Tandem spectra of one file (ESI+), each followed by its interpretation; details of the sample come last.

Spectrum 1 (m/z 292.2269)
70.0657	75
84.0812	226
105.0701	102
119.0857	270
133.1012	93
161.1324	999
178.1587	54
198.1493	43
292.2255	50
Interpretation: Composition C18H30NO2+; not identified further. (p = 0.99). RT = 7.8 min.
Peak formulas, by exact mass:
70.0657 = C4H8N+
84.0812 = C5H10N+
105.0701 = C8H9+
119.0857 = C9H11+
133.1012 = C10H13+
161.1324 = C12H17+
178.1587 = C12H20N+
198.1493 = C11H20NO2+
292.2255 = C18H30NO2+ (precursor)

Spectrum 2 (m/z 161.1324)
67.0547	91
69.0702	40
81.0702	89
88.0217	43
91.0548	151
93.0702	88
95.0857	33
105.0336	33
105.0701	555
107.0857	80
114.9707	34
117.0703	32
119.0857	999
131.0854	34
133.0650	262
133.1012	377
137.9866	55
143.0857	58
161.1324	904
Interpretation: Composition C12H17+; not identified further. (p = 1.00). RT = 7.8 min.
Peak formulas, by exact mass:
67.0547 = C5H7+
81.0702 = C6H9+
91.0548 = C7H7+
93.0702 = C7H9+
105.0701 = C8H9+
107.0857 = C8H11+
119.0857 = C9H11+
133.1012 = C10H13+
161.1324 = C12H17+ (precursor)

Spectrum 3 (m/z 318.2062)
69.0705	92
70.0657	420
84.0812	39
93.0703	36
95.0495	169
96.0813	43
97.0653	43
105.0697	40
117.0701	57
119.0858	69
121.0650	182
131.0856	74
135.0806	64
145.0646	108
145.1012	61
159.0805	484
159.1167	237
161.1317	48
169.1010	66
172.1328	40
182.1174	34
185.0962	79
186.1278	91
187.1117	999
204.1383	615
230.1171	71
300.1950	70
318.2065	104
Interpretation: Composition C19H28NO3+; not identified further. (p = 1.00). RT = 7.8 min.
Peak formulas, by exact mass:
69.0705 = C5H9+
70.0657 = C4H8N+
95.0495 = C6H7O+
96.0813 = C6H10N+
97.0653 = C6H9O+
105.0697 = C8H9+
117.0701 = C9H9+
119.0858 = C9H11+
121.0650 = C8H9O+
131.0856 = C10H11+
135.0806 = C9H11O+
145.0646 = C10H9O+
145.1012 = C11H13+
159.0805 = C11H11O+
159.1167 = C12H15+
169.1010 = C13H13+
185.0962 = C13H13O+
186.1278 = C13H16N+
187.1117 = C13H15O+
204.1383 = C13H18NO+
230.1171 = C14H16NO2+
318.2065 = C19H28NO3+ (precursor)

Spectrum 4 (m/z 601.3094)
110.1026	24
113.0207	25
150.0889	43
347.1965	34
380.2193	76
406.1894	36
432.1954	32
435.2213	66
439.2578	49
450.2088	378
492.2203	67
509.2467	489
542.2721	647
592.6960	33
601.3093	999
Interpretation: Unknown. RT = 7.8 min

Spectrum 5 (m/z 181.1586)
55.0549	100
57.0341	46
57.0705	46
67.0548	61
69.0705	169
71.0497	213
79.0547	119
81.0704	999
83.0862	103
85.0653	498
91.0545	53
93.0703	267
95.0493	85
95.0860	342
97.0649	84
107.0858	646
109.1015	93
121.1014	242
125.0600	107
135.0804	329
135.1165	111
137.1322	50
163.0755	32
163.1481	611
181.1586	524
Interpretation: Composition C12H21O+; not identified further. (p = 1.00). RT = 7.8 min.
Peak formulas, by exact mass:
55.0549 = C4H7+
57.0341 = C3H5O+
57.0705 = C4H9+
67.0548 = C5H7+
69.0705 = C5H9+
71.0497 = C4H7O+
79.0547 = C6H7+
81.0704 = C6H9+
83.0862 = C6H11+
85.0653 = C5H9O+
91.0545 = C7H7+
93.0703 = C7H9+
95.0493 = C6H7O+
95.0860 = C7H11+
97.0649 = C6H9O+
107.0858 = C8H11+
109.1015 = C8H13+
121.1014 = C9H13+
135.1165 = C10H15+
137.1322 = C10H17+
163.1481 = C12H19+
181.1586 = C12H21O+ (precursor)

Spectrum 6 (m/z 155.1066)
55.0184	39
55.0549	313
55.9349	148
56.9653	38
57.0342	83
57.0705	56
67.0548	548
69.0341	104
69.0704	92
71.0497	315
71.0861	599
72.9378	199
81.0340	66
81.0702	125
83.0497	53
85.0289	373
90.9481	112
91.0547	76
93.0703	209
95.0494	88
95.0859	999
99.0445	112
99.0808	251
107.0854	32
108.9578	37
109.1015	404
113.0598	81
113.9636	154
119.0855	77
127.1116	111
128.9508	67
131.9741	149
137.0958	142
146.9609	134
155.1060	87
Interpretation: Composition C9H15O2+; not identified further. (p = 1.00). RT = 7.8 min.
Peak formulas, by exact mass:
55.0549 = C4H7+
57.0342 = C3H5O+
57.0705 = C4H9+
67.0548 = C5H7+
69.0341 = C4H5O+
69.0704 = C5H9+
71.0497 = C4H7O+
71.0861 = C5H11+
81.0340 = C5H5O+
81.0702 = C6H9+
83.0497 = C5H7O+
85.0289 = C4H5O2+
91.0547 = C7H7+
93.0703 = C7H9+
95.0494 = C6H7O+
95.0859 = C7H11+
99.0445 = C5H7O2+
99.0808 = C6H11O+
109.1015 = C8H13+
113.0598 = C6H9O2+
119.0855 = C9H11+
127.1116 = C8H15O+
137.0958 = C9H13O+
155.1060 = C9H15O2+ (precursor)

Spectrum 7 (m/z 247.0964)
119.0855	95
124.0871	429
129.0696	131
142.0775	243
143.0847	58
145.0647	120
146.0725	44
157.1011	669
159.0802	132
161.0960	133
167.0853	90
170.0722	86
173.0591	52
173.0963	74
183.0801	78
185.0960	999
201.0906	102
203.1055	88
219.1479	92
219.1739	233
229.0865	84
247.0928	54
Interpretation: Composition C14H15O4+; not identified further. (p = 1.00). RT = 7.8 min.
Peak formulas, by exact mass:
119.0855 = C9H11+
129.0696 = C10H9+
142.0775 = C11H10+•
145.0647 = C10H9O+
157.1011 = C12H13+
159.0802 = C11H11O+
161.0960 = C11H13O+
167.0853 = C13H11+
173.0591 = C11H9O2+
173.0963 = C12H13O+
183.0801 = C13H11O+
185.0960 = C13H13O+
201.0906 = C13H13O2+
229.0865 = C14H13O3+

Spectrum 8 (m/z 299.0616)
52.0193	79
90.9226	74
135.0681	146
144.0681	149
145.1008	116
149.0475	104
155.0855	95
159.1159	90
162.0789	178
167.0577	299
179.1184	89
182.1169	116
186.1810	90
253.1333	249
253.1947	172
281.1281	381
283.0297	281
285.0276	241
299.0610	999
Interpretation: Not annotated. RT = 7.9 min

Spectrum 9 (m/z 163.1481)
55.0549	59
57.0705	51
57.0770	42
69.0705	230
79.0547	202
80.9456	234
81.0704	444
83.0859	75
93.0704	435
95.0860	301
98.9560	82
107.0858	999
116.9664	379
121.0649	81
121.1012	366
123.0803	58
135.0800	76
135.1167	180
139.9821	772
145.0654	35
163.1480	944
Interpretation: Composition C12H19+; not identified further. (p = 0.99). RT = 7.9 min.
Peak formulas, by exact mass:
55.0549 = C4H7+
57.0705 = C4H9+
69.0705 = C5H9+
79.0547 = C6H7+
81.0704 = C6H9+
83.0859 = C6H11+
93.0704 = C7H9+
95.0860 = C7H11+
107.0858 = C8H11+
121.1012 = C9H13+
135.1167 = C10H15+
163.1480 = C12H19+ (precursor)

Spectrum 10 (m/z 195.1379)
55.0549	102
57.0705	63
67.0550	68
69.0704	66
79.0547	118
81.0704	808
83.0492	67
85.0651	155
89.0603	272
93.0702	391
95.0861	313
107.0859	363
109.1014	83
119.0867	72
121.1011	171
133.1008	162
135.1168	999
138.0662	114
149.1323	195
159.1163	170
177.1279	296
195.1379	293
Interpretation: Ion C12H19O2+, likely [M+H]+ of C12H18O2; structure open. (p = 0.94). RT = 7.9 min.
Peak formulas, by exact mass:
55.0549 = C4H7+
57.0705 = C4H9+
67.0550 = C5H7+
69.0704 = C5H9+
79.0547 = C6H7+
81.0704 = C6H9+
83.0492 = C5H7O+
85.0651 = C5H9O+
93.0702 = C7H9+
95.0861 = C7H11+
107.0859 = C8H11+
109.1014 = C8H13+
119.0867 = C9H11+
121.1011 = C9H13+
133.1008 = C10H13+
135.1168 = C10H15+
149.1323 = C11H17+
159.1163 = C12H15+
177.1279 = C12H17O+
195.1379 = C12H19O2+ (precursor)

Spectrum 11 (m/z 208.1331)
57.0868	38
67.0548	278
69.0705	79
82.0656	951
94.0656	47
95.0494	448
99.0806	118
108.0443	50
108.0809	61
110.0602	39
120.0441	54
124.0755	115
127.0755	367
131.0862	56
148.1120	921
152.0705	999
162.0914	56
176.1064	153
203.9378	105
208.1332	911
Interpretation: Composition C12H18NO2+; not identified further. (p = 0.99). RT = 8.0 min.
Peak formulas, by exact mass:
67.0548 = C5H7+
69.0705 = C5H9+
82.0656 = C5H8N+
94.0656 = C6H8N+
95.0494 = C6H7O+
99.0806 = C6H11O+
108.0443 = C6H6NO+
108.0809 = C7H10N+
120.0441 = C7H6NO+
124.0755 = C7H10NO+
127.0755 = C7H11O2+
131.0862 = C10H11+
148.1120 = C10H14N+
152.0705 = C8H10NO2+
162.0914 = C10H12NO+
176.1064 = C11H14NO+
208.1332 = C12H18NO2+ (precursor)

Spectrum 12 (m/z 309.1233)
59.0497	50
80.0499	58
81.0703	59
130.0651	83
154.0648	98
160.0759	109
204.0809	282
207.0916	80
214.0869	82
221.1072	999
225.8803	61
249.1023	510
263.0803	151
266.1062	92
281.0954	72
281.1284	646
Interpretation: Ion C18H17N2O3+, likely [M+H]+ of C18H16N2O3; structure open. (p = 0.77). RT = 8.1 min.
Peak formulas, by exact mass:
59.0497 = C3H7O+
80.0499 = C5H6N+
81.0703 = C6H9+
130.0651 = C9H8N+
154.0648 = C11H8N+
160.0759 = C10H10NO+
204.0809 = C15H10N+
207.0916 = C14H11N2+
214.0869 = C13H12NO2+
221.1072 = C15H13N2+
249.1023 = C16H13N2O+
281.1284 = C17H17N2O2+

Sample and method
Organism or sample type: Bacillus subtilis and Botrytis cinerea
Instrument: Q Exactive HF
Method: native metabolomics, Q Exactive HF
Treatment: co-culture
Project: 20220712- Native metabolomics
Keywords: Interaction, soil, antagonism
